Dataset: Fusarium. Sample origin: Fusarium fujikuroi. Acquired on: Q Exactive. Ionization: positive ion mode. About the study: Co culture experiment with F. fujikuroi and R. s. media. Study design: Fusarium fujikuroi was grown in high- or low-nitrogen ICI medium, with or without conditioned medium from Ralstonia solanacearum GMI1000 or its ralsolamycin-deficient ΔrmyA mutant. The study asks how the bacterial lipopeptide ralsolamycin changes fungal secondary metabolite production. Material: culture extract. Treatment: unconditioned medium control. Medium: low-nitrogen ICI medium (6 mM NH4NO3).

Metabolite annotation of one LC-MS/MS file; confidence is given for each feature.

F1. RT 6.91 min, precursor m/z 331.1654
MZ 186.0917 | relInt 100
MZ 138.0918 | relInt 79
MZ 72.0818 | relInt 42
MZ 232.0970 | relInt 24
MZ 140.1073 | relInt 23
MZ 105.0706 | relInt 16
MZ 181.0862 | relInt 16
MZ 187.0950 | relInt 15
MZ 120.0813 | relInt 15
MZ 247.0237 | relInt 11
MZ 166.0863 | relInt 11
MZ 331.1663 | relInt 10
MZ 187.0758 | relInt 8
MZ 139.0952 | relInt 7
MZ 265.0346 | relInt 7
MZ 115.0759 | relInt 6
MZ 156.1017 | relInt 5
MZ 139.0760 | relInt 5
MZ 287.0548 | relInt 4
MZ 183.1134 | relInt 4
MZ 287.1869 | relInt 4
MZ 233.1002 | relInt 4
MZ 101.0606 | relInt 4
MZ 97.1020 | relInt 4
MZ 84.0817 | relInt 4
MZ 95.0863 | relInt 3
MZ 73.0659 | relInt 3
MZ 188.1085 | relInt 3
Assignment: The ion is C18H23N2O4+. (p = 1.00).
Fragment ions: 72.0818 C4H10N+ | 105.0706 C8H9+ | 115.0759 C6H11O2+ | 120.0813 C8H10N+ | 138.0918 C8H12NO+ (C10H11NO3 lost) | 139.0760 C8H11O2+ (C10H12N2O2 lost) | 140.1073 C8H14NO+ (C10H9NO3 lost) | 156.1017 C8H14NO2+ (C10H9NO2 lost) | 166.0863 C9H12NO2+ (C9H11NO2 lost) | 181.0862 C10H13O3+ (C8H10N2O lost) | 183.1134 C9H15N2O2+ (C9H8O2 lost) | 186.0917 C12H12NO+ (C6H11NO3 lost) | 187.0758 C12H11O2+ (C6H12N2O2 lost) | 232.0970 C13H14NO3+ (C5H9NO lost) | 331.1663 C18H23N2O4+ precursor

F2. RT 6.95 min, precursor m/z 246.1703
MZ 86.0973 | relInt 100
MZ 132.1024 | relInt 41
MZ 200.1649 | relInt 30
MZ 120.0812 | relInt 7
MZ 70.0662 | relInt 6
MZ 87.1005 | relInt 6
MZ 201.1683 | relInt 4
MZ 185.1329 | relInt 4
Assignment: The ion is C12H24NO4+. Class: Carboxylic acids and derivatives. (p = 1.00).
Fragment ions: 70.0662 C4H8N+ (C8H16O4 lost) | 86.0973 C5H12N+ (C7H12O4 lost) | 120.0812 C8H10N+ (C4H14O4 lost) | 132.1024 C6H14NO2+ (C6H10O2 lost) | 200.1649 C11H22NO2+ (CH2O2 lost)

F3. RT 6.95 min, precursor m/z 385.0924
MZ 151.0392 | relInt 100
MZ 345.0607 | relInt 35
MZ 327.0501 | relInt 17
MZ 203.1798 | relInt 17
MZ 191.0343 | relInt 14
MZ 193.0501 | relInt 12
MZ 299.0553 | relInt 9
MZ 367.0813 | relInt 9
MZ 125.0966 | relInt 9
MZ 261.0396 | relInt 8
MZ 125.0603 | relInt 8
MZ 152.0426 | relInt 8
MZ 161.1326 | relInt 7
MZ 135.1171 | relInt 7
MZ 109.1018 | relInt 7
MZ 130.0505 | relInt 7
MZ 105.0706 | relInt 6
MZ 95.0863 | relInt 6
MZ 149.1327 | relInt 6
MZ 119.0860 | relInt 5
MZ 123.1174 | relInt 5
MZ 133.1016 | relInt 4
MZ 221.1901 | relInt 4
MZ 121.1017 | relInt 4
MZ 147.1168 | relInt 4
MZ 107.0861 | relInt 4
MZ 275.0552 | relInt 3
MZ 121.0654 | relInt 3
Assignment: C20H17O8+; most likely C20H16O8 as [M+H]+. No structure assigned. Class: Benzene and substituted derivatives. (p = 0.95).
Fragment ions: 105.0706 C8H9+ | 119.0860 C9H11+ | 125.0603 C7H9O2+ | 151.0392 C8H7O3+ | 191.0343 C10H7O4+ (C10H10O4 lost) | 193.0501 C10H9O4+ (C10H8O4 lost) | 261.0396 C13H9O6+ (C7H8O2 lost) | 299.0553 C16H11O6+ (C4H6O2 lost) | 327.0501 C17H11O7+ (C3H6O lost) | 345.0607 C17H13O8+ (C3H4 lost) | 367.0813 C20H15O7+ (H2O lost)
Candidates for C20H16O8 [M+H]+, with the chance of each: 0.18 SEK 15, Cc1cc(O)cc(O)c1C(=O)c1c(O)cc(O)cc1Cc1cc(O)cc(=O)o1 | 0.82 none of these

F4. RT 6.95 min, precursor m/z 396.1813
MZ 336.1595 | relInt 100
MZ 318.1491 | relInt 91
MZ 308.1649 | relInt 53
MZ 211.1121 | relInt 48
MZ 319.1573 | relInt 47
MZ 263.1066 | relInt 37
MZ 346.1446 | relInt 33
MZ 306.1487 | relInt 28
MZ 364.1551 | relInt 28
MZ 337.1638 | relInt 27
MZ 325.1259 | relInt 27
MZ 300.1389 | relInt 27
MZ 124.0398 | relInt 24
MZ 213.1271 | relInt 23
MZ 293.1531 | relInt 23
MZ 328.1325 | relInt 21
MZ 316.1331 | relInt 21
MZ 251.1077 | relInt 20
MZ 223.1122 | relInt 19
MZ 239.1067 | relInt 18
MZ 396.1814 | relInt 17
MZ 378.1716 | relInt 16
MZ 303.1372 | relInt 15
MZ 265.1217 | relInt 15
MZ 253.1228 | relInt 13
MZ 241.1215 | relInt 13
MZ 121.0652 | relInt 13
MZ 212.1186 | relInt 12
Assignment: C23H26NO5+; most likely C23H25NO5 as [M+H]+. No structure assigned. (p = 0.80).
Fragment ions: 121.0652 C8H9O+ | 124.0398 C6H6NO2+ | 211.1121 C15H15O+ (C8H11NO4 lost) | 213.1271 C15H17O+ (C8H9NO4 lost) | 223.1122 C16H15O+ (C7H11NO4 lost) | 239.1067 C16H15O2+ (C7H11NO3 lost) | 251.1077 C17H15O2+ (C6H11NO3 lost) | 253.1228 C17H17O2+ (C6H9NO3 lost) | 263.1066 C18H15O2+ (C5H11NO3 lost) | 265.1217 C18H17O2+ (C5H9NO3 lost) | 293.1531 C20H21O2+ (C3H5NO3 lost) | 300.1389 C21H18NO+ (C2H8O4 lost) | 303.1372 C21H19O2+ (C2H7NO3 lost) | 306.1487 C20H20NO2+ (C3H6O3 lost) | 308.1649 C20H22NO2+ (C3H4O3 lost) | 316.1331 C21H18NO2+ (C2H8O3 lost) | 318.1491 C21H20NO2+ (C2H6O3 lost) | 319.1573 C21H21NO2+• | 328.1325 C22H18NO2+ (CH8O3 lost) | 336.1595 C21H22NO3+ (C2H4O2 lost) | 346.1446 C22H20NO3+ (CH6O2 lost) | 364.1551 C22H22NO4+ (CH4O lost) | 378.1716 C23H24NO4+ (H2O lost) | 396.1814 C23H26NO5+ precursor

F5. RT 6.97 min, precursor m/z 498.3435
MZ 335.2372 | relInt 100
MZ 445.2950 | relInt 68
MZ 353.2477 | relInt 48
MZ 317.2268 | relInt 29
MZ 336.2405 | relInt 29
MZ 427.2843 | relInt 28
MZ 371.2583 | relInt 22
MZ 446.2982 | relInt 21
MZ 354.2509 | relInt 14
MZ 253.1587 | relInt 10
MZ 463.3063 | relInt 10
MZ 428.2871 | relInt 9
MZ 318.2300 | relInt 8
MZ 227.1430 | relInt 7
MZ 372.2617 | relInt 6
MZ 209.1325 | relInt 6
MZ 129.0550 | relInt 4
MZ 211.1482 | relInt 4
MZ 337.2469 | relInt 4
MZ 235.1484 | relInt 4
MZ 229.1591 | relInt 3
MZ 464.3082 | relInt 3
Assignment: C27H48NO7+; most likely C27H44O7 as [M+NH4]+. No structure assigned. Class: Steroids and steroid derivatives. (p = 0.94).
Fragment ions: 129.0550 C6H9O3+ | 209.1325 C16H17+ | 227.1430 C16H19O+ | 253.1587 C18H21O+ | 335.2372 C24H31O+ (C3H17NO6 lost) | 353.2477 C24H33O2+ (C3H15NO5 lost) | 371.2583 C24H35O3+ (C3H13NO4 lost) | 427.2843 C27H39O4+ (H9NO3 lost) | 445.2950 C27H41O5+ (2 H2O + NH3 lost) | 463.3063 C27H43O6+ (H2O + NH3 lost)
Candidates for C27H44O7 [M+NH4]+, with the chance of each: 0.20 CC(CCC(=O)OCC(O)CO)C1CCC2C3C(=O)CC4CC(O)CCC4(C)C3CC(O)C12C (in silico) | 0.80 none of these

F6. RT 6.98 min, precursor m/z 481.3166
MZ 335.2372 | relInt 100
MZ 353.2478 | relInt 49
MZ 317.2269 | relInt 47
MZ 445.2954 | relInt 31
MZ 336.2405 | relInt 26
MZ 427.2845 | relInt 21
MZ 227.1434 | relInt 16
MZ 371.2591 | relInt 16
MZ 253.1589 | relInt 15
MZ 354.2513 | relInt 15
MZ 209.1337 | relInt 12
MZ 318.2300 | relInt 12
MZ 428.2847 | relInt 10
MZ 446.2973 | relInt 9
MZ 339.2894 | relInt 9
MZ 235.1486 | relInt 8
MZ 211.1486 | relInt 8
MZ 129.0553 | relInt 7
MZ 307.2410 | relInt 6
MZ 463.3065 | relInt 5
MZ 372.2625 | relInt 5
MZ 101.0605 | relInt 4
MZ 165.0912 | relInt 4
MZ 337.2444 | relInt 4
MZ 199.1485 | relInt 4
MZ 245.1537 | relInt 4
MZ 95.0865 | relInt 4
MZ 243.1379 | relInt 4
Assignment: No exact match. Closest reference: a known compound, CC(CCC(=O)OCCCO)C1CCC2C3C(=O)CC4CC(O)CCC4(C)C3CC(O)C12C ([M+H]+ 465.3211), shifted by +15.9949 (+O). So [M+H]+ of C27H44O7. The formula is firmer than the structure.
Fragment ions: 95.0865 C7H11+ | 199.1485 C15H19+ | 209.1337 C16H17+ | 211.1486 C16H19+ | 227.1434 C16H19O+ | 235.1486 C18H19+ | 243.1379 C16H19O2+ | 245.1537 C16H21O2+ | 253.1589 C18H21O+ | 317.2269 C24H29+ (C3H16O7 lost) | 335.2372 C24H31O+ (C3H14O6 lost) | 353.2478 C24H33O2+ (C3H12O5 lost) | 371.2591 C24H35O3+ (C3H10O4 lost) | 427.2845 C27H39O4+ (3 H2O lost) | 445.2954 C27H41O5+ (2 H2O lost) | 463.3065 C27H43O6+ (H2O lost)

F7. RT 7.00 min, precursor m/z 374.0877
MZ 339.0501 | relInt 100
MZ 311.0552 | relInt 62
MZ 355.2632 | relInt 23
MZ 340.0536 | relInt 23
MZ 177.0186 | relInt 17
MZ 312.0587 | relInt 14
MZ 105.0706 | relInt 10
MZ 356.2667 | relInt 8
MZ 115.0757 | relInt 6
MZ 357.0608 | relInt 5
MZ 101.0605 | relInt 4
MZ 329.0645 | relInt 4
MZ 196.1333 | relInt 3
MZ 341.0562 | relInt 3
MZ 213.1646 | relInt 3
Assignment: C18H16NO8+; most likely C18H12O8 as [M+NH4]+. No structure assigned. (p = 0.98).
Fragment ions: 101.0605 C5H9O2+ | 105.0706 C8H9+ | 177.0186 C9H5O4+ (C9H11NO4 lost) | 311.0552 C17H11O6+ (CH5NO2 lost) | 339.0501 C18H11O7+ (H2O + NH3 lost) | 357.0608 C18H13O8+ (NH3 lost)

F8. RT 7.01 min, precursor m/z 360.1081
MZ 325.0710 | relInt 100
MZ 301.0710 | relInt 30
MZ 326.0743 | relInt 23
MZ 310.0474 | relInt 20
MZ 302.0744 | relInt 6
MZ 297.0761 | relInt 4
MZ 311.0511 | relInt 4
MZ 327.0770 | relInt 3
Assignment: Ion formula probably C18H18NO7+. (p = 0.64).
Fragment ions: 297.0761 C17H13O5+ (CH5NO2 lost) | 301.0710 C16H13O6+ (C2H5NO lost) | 310.0474 C17H10O6+• | 325.0710 C18H13O6+ (H2O + NH3 lost)

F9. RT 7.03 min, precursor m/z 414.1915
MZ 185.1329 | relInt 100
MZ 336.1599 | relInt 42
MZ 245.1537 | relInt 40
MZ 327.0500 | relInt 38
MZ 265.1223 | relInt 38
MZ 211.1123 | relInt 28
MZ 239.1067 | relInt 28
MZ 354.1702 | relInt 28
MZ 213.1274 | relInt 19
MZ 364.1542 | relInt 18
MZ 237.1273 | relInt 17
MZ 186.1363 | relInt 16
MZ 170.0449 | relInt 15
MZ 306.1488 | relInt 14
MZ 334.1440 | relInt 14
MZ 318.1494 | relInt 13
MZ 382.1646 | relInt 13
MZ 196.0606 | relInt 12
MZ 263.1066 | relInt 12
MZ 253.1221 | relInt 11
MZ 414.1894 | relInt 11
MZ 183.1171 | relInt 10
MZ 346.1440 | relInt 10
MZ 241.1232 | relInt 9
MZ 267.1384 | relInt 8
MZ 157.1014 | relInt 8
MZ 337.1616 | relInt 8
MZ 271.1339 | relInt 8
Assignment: The ion is C23H28NO6+. (p = 1.00).
Fragment ions: 157.1014 C12H13+ | 170.0449 C7H8NO4+ | 183.1171 C14H15+ | 185.1329 C14H17+ | 196.0606 C9H10NO4+ | 211.1123 C15H15O+ | 213.1274 C15H17O+ | 237.1273 C17H17O+ (C6H11NO5 lost) | 239.1067 C16H15O2+ (C7H13NO4 lost) | 241.1232 C16H17O2+ (C7H11NO4 lost) | 245.1537 C16H21O2+ (C7H7NO4 lost) | 253.1221 C17H17O2+ (C6H11NO4 lost) | 263.1066 C18H15O2+ (C5H13NO4 lost) | 265.1223 C18H17O2+ (C5H11NO4 lost) | 267.1384 C18H19O2+ (C5H9NO4 lost) | 271.1339 C17H19O3+ (C6H9NO3 lost) | 306.1488 C20H20NO2+ (C3H8O4 lost) | 318.1494 C21H20NO2+ (C2H8O4 lost) | 334.1440 C21H20NO3+ (C2H8O3 lost) | 336.1599 C21H22NO3+ (C2H6O3 lost) | 346.1440 C22H20NO3+ (CH8O3 lost) | 354.1702 C21H24NO4+ (C2H4O2 lost) | 364.1542 C22H22NO4+ (CH6O2 lost) | 382.1646 C22H24NO5+ (CH4O lost) | 414.1894 C23H28NO6+ precursor
Candidates for C23H29NO7 [M+H-H2O]+, with the chance of each: 0.10 Fusarin F, CC=C(C=C(C)C=C(C)C=CC=C(C)C(=O)C1(O)C(=O)NC2(CCO)OC21)C(=O)OC | 0.90 none of these

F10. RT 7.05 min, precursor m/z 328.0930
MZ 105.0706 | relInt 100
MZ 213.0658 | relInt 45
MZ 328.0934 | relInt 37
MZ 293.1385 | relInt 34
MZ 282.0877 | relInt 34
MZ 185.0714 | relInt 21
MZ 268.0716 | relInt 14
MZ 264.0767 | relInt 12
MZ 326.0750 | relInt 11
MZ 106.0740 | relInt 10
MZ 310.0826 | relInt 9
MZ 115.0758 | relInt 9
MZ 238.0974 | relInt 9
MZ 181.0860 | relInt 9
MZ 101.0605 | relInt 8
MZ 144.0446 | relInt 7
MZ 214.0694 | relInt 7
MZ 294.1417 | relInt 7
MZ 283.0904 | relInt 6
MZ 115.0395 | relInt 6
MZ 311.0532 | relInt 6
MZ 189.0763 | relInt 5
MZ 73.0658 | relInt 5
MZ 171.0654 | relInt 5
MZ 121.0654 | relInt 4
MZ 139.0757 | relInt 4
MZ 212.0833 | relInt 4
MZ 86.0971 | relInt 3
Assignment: C16H14N3O5+; most likely C16H13N3O5 as [M+H]+. No structure assigned. (p = 0.92).
Fragment ions: 105.0706 C8H9+ | 115.0395 C5H7O3+ | 121.0654 C8H9O+ | 144.0446 C9H6NO+ (C7H8N2O4 lost) | 185.0714 C11H9N2O+ (C5H5NO4 lost) | 213.0658 C12H9N2O2+ (C4H5NO3 lost) | 238.0974 C14H12N3O+ (C2H2O4 lost) | 264.0767 C15H10N3O2+ (CH2O2 + H2O lost) | 268.0716 C14H10N3O3+ (C2H4O2 lost) | 282.0877 C15H12N3O3+ (CH2O2 lost) | 310.0826 C16H12N3O4+ (H2O lost) | 328.0934 C16H14N3O5+ precursor

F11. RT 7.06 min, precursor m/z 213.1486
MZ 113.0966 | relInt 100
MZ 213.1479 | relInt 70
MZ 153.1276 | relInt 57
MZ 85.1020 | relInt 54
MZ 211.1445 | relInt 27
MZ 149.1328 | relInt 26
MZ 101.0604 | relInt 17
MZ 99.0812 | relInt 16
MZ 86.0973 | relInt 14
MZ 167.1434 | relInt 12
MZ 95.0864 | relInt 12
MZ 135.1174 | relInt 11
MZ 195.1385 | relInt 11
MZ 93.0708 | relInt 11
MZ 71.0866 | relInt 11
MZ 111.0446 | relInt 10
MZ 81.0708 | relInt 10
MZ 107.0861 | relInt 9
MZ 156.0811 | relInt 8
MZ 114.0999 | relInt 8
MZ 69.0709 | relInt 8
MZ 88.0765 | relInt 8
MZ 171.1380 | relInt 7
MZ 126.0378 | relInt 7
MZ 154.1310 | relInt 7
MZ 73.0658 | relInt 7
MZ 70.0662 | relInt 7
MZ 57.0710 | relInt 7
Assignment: The ion is best explained as C12H21O3+.
Fragment ions: 57.0710 C4H9+ (C8H12O3 lost) | 69.0709 C5H9+ (C7H12O3 lost) | 71.0866 C5H11+ (C7H10O3 lost) | 73.0658 C4H9O+ (C8H12O2 lost) | 81.0708 C6H9+ (C6H12O3 lost) | 85.1020 C6H13+ (C6H8O3 lost) | 93.0708 C7H9+ (C5H12O3 lost) | 95.0864 C7H11+ (C5H10O3 lost) | 99.0812 C6H11O+ (C6H10O2 lost) | 101.0604 C5H9O2+ (C7H12O lost) | 107.0861 C8H11+ (C4H10O3 lost) | 111.0446 C6H7O2+ (C6H14O lost) | 113.0966 C7H13O+ (C5H8O2 lost) | 135.1174 C10H15+ (C2H6O3 lost) | 149.1328 C11H17+ (CH2O2 + H2O lost) | 153.1276 C10H17O+ (C2H4O2 lost) | 167.1434 C11H19O+ (CH2O2 lost) | 171.1380 C10H19O2+ (C2H2O lost) | 195.1385 C12H19O2+ (H2O lost)

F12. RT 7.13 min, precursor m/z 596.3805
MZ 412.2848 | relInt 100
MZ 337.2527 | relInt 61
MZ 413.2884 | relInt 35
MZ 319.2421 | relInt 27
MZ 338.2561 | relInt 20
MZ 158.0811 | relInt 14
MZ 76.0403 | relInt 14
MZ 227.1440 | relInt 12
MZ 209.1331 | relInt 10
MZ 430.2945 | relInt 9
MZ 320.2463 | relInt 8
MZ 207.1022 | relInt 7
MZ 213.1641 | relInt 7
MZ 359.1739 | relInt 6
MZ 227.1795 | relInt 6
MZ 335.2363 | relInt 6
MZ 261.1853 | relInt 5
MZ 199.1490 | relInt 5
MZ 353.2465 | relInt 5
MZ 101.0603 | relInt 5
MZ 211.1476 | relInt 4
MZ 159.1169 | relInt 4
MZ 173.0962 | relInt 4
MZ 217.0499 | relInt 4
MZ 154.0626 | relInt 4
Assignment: Unassigned.

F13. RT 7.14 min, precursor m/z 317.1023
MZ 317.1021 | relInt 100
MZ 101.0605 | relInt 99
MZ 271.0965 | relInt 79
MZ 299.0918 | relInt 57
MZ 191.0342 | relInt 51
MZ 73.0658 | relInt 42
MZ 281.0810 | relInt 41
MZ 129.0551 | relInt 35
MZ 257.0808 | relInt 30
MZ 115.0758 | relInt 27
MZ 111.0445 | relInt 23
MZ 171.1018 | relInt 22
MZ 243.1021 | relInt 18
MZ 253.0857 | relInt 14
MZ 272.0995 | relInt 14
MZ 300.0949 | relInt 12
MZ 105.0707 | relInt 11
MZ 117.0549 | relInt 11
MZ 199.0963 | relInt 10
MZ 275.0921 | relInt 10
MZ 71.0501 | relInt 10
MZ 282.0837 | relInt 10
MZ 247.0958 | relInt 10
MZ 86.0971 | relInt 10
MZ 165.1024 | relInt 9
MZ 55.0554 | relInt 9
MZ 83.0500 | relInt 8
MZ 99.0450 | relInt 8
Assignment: C17H17O6+; most likely C17H16O6 as [M+H]+. No structure assigned. (p = 0.84).
Fragment ions: 55.0554 C4H7+ | 71.0501 C4H7O+ | 73.0658 C4H9O+ | 83.0500 C5H7O+ | 99.0450 C5H7O2+ | 101.0605 C5H9O2+ | 105.0707 C8H9+ | 111.0445 C6H7O2+ | 115.0758 C6H11O2+ | 117.0549 C5H9O3+ | 129.0551 C6H9O3+ (C11H8O3 lost) | 191.0342 C10H7O4+ (C7H10O2 lost) | 243.1021 C15H15O3+ (C2H2O3 lost) | 247.0958 C14H15O4+ (C3H2O2 lost) | 253.0857 C16H13O3+ (CH2O2 + H2O lost) | 257.0808 C15H13O4+ (C2H4O2 lost) | 271.0965 C16H15O4+ (CH2O2 lost) | 275.0921 C15H15O5+ (C2H2O lost) | 281.0810 C17H13O4+ (2 H2O lost) | 299.0918 C17H15O5+ (H2O lost) | 317.1021 C17H17O6+ precursor

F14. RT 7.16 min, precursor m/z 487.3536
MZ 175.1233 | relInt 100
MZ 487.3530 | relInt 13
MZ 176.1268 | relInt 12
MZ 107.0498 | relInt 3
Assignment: Unknown.

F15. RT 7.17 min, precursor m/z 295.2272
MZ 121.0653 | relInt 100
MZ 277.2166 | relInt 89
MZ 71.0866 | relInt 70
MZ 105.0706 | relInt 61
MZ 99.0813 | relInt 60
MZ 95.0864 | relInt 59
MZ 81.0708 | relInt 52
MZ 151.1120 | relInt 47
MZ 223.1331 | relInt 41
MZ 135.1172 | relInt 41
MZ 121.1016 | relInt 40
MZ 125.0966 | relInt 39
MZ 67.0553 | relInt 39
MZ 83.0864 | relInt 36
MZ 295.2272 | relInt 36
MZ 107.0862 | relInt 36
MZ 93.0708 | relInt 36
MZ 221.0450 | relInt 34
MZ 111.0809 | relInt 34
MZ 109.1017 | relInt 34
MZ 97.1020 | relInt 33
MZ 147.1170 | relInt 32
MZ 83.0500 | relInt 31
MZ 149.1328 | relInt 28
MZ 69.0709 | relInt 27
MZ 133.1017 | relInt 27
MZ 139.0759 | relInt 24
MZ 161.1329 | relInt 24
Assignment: C18H31O3+; most likely C18H30O3 as [M+H]+. No structure assigned. (p = 0.99).
Fragment ions: 67.0553 C5H7+ | 69.0709 C5H9+ | 71.0866 C5H11+ | 81.0708 C6H9+ | 83.0500 C5H7O+ | 83.0864 C6H11+ | 93.0708 C7H9+ | 95.0864 C7H11+ | 97.1020 C7H13+ (C11H18O3 lost) | 99.0813 C6H11O+ (C12H20O2 lost) | 105.0706 C8H9+ (C10H22O3 lost) | 107.0862 C8H11+ (C10H20O3 lost) | 109.1017 C8H13+ (C10H18O3 lost) | 111.0809 C7H11O+ (C11H20O2 lost) | 121.0653 C8H9O+ (C10H22O2 lost) | 121.1016 C9H13+ (C9H18O3 lost) | 125.0966 C8H13O+ (C10H18O2 lost) | 133.1017 C10H13+ (C8H18O3 lost) | 135.1172 C10H15+ (C8H16O3 lost) | 139.0759 C8H11O2+ (C10H20O lost) | 147.1170 C11H15+ (C7H16O3 lost) | 149.1328 C11H17+ (C7H14O3 lost) | 151.1120 C10H15O+ (C8H16O2 lost) | 161.1329 C12H17+ (C6H14O3 lost) | 223.1331 C13H19O3+ (C5H12 lost) | 277.2166 C18H29O2+ (H2O lost) | 295.2272 C18H31O3+ precursor

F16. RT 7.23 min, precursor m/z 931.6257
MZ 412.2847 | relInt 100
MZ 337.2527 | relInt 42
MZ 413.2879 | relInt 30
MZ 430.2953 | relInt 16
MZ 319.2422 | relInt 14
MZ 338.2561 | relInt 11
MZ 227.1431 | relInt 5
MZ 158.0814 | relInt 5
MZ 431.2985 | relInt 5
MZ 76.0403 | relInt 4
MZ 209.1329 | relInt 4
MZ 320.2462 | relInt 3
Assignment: The ion is C52H87N2O12+. Class: Steroids and steroid derivatives. (p = 1.00).
Fragment ions: 76.0403 C2H6NO2+ | 158.0814 C7H12NO3+ | 227.1431 C16H19O+ | 319.2422 C24H31+ | 337.2527 C24H33O+ | 412.2847 C26H38NO3+ | 430.2953 C26H40NO4+
Candidates for C26H43NO6 [2M+H]+, with the chance of each: 0.30 glycocholic acid, CC(CCC(=O)NCC(=O)O)C1CCC2C3C(O)CC4CC(O)CCC4(C)C3CC(O)C12C | 0.70 none of these

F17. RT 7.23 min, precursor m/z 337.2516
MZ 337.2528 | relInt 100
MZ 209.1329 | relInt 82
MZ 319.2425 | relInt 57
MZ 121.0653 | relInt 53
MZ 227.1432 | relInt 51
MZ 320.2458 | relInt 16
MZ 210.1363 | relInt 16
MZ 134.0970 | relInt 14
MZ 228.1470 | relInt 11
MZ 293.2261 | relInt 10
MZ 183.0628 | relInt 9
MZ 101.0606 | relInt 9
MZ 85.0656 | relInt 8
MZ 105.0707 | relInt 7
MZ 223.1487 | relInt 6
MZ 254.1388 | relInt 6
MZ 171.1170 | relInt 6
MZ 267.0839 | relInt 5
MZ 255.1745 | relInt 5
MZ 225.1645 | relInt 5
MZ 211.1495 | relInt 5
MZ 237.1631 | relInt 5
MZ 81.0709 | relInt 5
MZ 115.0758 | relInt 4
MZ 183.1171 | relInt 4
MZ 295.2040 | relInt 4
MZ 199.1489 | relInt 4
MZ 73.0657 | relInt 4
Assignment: Ion formula probably C24H33O+. Possibly formed in the source. (p = 0.81) Possibly an in-source product of F16.
Fragment ions: 73.0657 C4H9O+ | 81.0709 C6H9+ | 85.0656 C5H9O+ | 105.0707 C8H9+ | 121.0653 C8H9O+ | 171.1170 C13H15+ (C11H18O lost) | 183.1171 C14H15+ (C10H18O lost) | 199.1489 C15H19+ (C9H14O lost) | 209.1329 C16H17+ (C8H16O lost) | 211.1495 C16H19+ (C8H14O lost) | 223.1487 C17H19+ (C7H14O lost) | 225.1645 C17H21+ (C7H12O lost) | 227.1432 C16H19O+ (C8H14 lost) | 255.1745 C18H23O+ (C6H10 lost) | 293.2261 C22H29+ (C2H4O lost) | 319.2425 C24H31+ (H2O lost) | 337.2528 C24H33O+ precursor

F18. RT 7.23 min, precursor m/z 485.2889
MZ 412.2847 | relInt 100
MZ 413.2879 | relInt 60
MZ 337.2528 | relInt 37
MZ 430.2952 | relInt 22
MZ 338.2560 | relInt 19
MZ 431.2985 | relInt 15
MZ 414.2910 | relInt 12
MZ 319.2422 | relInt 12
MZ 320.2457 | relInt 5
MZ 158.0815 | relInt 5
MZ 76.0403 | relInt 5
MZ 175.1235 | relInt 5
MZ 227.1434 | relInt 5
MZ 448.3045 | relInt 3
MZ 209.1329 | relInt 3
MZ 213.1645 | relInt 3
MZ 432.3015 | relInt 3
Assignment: The ion is C27H42NaO6+. This ion alone may not settle the call. (p = 0.91).
Fragment ions: 227.1434 C16H19O+ | 412.2847 C23H40O6+•

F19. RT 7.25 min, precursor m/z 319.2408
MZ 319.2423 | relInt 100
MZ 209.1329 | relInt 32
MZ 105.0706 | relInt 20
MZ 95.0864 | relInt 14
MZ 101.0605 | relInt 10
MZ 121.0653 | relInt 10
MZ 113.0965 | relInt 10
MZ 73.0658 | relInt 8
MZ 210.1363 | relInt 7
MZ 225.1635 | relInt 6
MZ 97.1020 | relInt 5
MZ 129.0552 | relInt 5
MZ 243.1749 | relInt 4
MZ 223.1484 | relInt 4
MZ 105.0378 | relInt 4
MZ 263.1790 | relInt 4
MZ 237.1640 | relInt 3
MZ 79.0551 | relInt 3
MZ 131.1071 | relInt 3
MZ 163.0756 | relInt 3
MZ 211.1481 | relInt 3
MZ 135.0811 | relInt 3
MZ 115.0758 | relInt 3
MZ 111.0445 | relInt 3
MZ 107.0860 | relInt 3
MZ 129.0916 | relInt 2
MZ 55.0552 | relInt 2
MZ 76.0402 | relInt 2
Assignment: The ion is C24H31+. Possibly formed in the source. (p = 0.92).
Fragment ions: 55.0552 C4H7+ | 79.0551 C6H7+ | 95.0864 C7H11+ | 97.1020 C7H13+ | 105.0706 C8H9+ | 107.0860 C8H11+ | 209.1329 C16H17+ (C8H14 lost) | 211.1481 C16H19+ (C8H12 lost) | 223.1484 C17H19+ (C7H12 lost) | 225.1635 C17H21+ (C7H10 lost) | 237.1640 C18H21+ (C6H10 lost) | 263.1790 C20H23+ (C4H8 lost) | 319.2423 C24H31+ precursor

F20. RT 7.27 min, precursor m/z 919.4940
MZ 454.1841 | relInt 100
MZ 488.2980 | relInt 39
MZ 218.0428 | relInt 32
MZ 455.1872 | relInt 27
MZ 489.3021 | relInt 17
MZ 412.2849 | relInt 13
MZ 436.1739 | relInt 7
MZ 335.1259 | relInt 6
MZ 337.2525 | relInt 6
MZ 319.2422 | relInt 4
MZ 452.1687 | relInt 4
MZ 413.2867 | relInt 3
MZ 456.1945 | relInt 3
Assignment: Unassigned.

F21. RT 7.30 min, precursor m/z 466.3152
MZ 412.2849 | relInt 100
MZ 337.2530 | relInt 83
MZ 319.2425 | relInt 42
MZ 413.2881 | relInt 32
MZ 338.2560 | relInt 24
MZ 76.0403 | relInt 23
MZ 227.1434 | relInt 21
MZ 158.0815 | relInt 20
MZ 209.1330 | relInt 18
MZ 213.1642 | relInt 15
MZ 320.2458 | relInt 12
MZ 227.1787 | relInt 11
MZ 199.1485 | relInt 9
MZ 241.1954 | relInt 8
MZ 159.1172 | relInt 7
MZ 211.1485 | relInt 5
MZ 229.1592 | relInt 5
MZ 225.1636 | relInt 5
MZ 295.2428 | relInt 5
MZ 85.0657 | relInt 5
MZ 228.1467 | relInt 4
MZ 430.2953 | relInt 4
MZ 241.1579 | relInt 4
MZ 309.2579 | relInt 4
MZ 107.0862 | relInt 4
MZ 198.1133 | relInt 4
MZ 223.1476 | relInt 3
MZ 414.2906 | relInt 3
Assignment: Level 3: C26H43NO6 | [M+H]+ | glycocholic acid or isomer | C1(C(C)CCC(=O)NCC(=O)O)CCC2C3C(O)CC4CC(O)CCC4(C)C3CC(O)C12C. Class: Lipids and lipid-like molecules / Steroids and steroid derivatives.
Fragment ions: 76.0403 C2H6NO2+ | 85.0657 C5H9O+ | 107.0862 C8H11+ | 158.0815 C7H12NO3+ | 159.1172 C12H15+ | 199.1485 C15H19+ | 209.1330 C16H17+ | 211.1485 C16H19+ | 213.1642 C16H21+ | 223.1476 C17H19+ | 225.1636 C17H21+ | 227.1434 C16H19O+ | 229.1592 C16H21O+ | 241.1954 C18H25+ | 319.2425 C24H31+ (C2H13NO6 lost) | 337.2530 C24H33O+ (C2H11NO5 lost) | 412.2849 C26H38NO3+ (3 H2O lost) | 430.2953 C26H40NO4+ (2 H2O lost)

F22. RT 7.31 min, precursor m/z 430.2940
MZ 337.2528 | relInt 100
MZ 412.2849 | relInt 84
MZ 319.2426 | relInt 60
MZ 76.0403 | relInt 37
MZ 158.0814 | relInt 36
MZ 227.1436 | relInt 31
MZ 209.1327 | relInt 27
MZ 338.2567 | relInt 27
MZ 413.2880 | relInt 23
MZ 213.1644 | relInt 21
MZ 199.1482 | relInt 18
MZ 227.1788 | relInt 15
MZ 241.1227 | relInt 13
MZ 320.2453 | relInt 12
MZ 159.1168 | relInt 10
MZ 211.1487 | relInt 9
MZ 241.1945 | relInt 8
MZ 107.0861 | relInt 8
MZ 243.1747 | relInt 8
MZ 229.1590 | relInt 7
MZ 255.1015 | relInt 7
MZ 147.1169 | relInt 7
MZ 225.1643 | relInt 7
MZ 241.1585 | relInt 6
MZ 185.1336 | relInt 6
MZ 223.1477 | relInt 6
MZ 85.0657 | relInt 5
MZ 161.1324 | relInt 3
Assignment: The ion is C26H40NO4+. Class: Steroids and steroid derivatives. (p = 1.00).
Fragment ions: 76.0403 C2H6NO2+ | 85.0657 C5H9O+ | 107.0861 C8H11+ | 147.1169 C11H15+ | 158.0814 C7H12NO3+ | 159.1168 C12H15+ | 185.1336 C14H17+ | 199.1482 C15H19+ | 209.1327 C16H17+ | 211.1487 C16H19+ | 213.1644 C16H21+ | 223.1477 C17H19+ | 225.1643 C17H21+ | 227.1436 C16H19O+ | 229.1590 C16H21O+ | 241.1227 C16H17O2+ (C10H23NO2 lost) | 241.1585 C17H21O+ (C9H19NO3 lost) | 241.1945 C18H25+ (C8H15NO4 lost) | 243.1747 C17H23O+ (C9H17NO3 lost) | 319.2426 C24H31+ (C2H9NO4 lost) | 337.2528 C24H33O+ (C2H7NO3 lost) | 412.2849 C26H38NO3+ (H2O lost)
